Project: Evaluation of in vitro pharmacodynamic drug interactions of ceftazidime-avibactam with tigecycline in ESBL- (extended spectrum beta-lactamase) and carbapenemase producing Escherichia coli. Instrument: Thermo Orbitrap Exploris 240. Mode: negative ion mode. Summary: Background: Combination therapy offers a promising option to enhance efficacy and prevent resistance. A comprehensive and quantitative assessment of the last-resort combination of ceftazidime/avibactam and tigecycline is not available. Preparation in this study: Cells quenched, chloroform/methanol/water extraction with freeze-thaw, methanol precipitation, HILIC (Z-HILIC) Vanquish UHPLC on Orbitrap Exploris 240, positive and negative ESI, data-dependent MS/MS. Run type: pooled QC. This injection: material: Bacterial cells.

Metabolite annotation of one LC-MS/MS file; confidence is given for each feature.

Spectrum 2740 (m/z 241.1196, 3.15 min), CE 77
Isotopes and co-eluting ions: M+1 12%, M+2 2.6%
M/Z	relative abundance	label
61.9885	236
82.0299	300	C4H4NO-
118.9190	178
141.1035	172	C7H13N2O-
197.1295	1000	C10H17N2O2-
241.1201	453	precursor
Which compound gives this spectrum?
The ion is C11H17N2O4-. Likely class: Carboxylic acids and derivatives. (p = 0.99)

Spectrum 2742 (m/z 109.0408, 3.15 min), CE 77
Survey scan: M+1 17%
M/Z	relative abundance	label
67.0303	1000	C3H3N2-
68.0152	338	C3H2NO-
96.8817	355
109.0412	714	precursor
Which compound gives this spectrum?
Ion C5H5N2O-, likely [M-H]- of C5H6N2O; structure open. (p = 0.98).
Chance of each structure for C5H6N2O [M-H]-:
1-Acetylimidazole, CC(=O)n1ccnc1 (36%)
6-imino-3H-pyridin-4-one, N=C1CC(=O)CC=N1 (6%)
4,6-dihydrodiazepin-5-one, O=C1CC=NN=CC1 (4%)
other (54%)

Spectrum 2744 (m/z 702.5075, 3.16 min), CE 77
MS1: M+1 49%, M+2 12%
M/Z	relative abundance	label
78.9591	135	O3P-
140.0121	42	C2H7NO4P-
255.2328	357	C16H31O2-
267.2330	1000	C17H31O2-
What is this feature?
Lipid: PE 16:0_17:1 (C38H74NO8P, [M-H]-).

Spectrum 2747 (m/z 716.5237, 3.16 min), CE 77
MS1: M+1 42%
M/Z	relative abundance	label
78.9591	179	O3P-
140.0124	72	C2H7NO4P-
253.2177	80	C16H29O2-
254.2215	34
255.2334	378	C16H31O2-
281.2487	1000	C18H33O2-
282.2533	37
What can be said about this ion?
PE 16:0_18:1, C39H76NO8P, [M-H]-; phosphatidylethanolamine by its class-specific fragments.

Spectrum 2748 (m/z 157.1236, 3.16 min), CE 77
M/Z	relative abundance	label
53.9766	140
59.0139	1000	C2H3O2-
75.0820	133	C4H11O-
157.1236	898	precursor
Annotation?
Ion C9H17O2-, likely [M-H]- of C9H18O2; structure open. (p = 0.90).
Chance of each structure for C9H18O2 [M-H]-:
Heptyl acetate, CCCCCCCOC(C)=O (28%)
other (72%)

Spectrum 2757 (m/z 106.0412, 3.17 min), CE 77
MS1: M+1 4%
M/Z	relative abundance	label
41.0146	562
64.0193	104	C4H2N-
65.0146	116	C3HN2-
90.0851	29
106.0413	1000	precursor
Which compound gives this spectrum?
Ion C5H4N3-, likely [M-H]- of C5H5N3; structure open. (p = 0.90).
Chance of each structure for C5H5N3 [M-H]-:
5-ethynyl-1H-imidazol-2-amine, C#Cc1cnc(N)[nH]1 (11%)
CC(CC#N)=NC#N (in silico) (4%)
other (85%)

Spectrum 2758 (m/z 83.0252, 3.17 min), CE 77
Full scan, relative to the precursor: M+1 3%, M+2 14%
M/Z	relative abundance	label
40.0067	161
41.0145	587
41.9986	155	CNO-
50.0359	76
83.0252	1000	precursor
Annotation?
Ion C3H3N2O-, likely [M-H]- of C3H4N2O; structure open. (p = 0.95).
Chance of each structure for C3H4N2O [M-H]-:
N-cyanoacetamide, CC(=O)NC#N (24%)
other (76%)

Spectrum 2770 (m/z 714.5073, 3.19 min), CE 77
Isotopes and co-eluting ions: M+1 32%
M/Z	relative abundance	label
78.9591	141	O3P-
140.0123	67	C2H7NO4P-
253.1826	38
253.2174	1000	C16H29O2-
267.2332	71	C17H31O2-
281.2487	503	C18H33O2-
Annotation?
[M-H]- of PE 16:1_18:1, C39H74NO8P (rule-based lipid annotation).

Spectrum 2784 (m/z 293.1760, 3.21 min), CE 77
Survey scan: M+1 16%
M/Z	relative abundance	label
96.9599	33
192.1154	52
220.1471	484	C14H20O2-•
221.1547	1000	C14H21O2-
236.1058	517	C13H16O4-•
What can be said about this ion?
Precursor ion composition C17H25O4-; no structure assigned.

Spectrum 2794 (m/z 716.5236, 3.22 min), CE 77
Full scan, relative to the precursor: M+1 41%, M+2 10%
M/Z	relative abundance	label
78.9591	178	O3P-
140.0121	59	C2H7NO4P-
253.2177	77	C16H29O2-
254.2210	45
255.2332	376	C16H31O2-
281.2488	1000	C18H33O2-
281.2891	33
Best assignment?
Head-group and chain ions give phosphatidylethanolamine: PE 16:0_18:1, C39H76NO8P, [M-H]-.

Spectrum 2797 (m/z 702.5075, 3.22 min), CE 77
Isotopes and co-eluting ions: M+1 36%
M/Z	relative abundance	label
78.9593	128	O3P-
140.0127	40
177.8707	33
196.0381	37
255.2330	373	C16H31O2-
267.2331	1000	C17H31O2-
281.7114	31
403.6967	34
Which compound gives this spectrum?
PE 16:0_17:1, C38H74NO8P, [M-H]-; phosphatidylethanolamine by its class-specific fragments. Double-bond positions are not determined.

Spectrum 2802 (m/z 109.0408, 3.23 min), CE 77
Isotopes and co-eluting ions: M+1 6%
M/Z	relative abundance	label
50.0037	280	C3N-
56.8970	209
67.0304	914	C3H3N2-
85.0472	208
109.0407	1000	precursor
Which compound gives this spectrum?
Ion C5H5N2O-, likely [M-H]- of C5H6N2O; structure open. (p = 0.98).
Chance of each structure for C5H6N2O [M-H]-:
1-Acetylimidazole, CC(=O)n1ccnc1 (36%)
N-[(Z)-2-cyanoethenyl]acetamide, CC(=O)NC=CC#N (5%)
1-(1H-imidazol-5-yl)ethenol, C=C(O)c1cnc[nH]1 (4%)
other (55%)
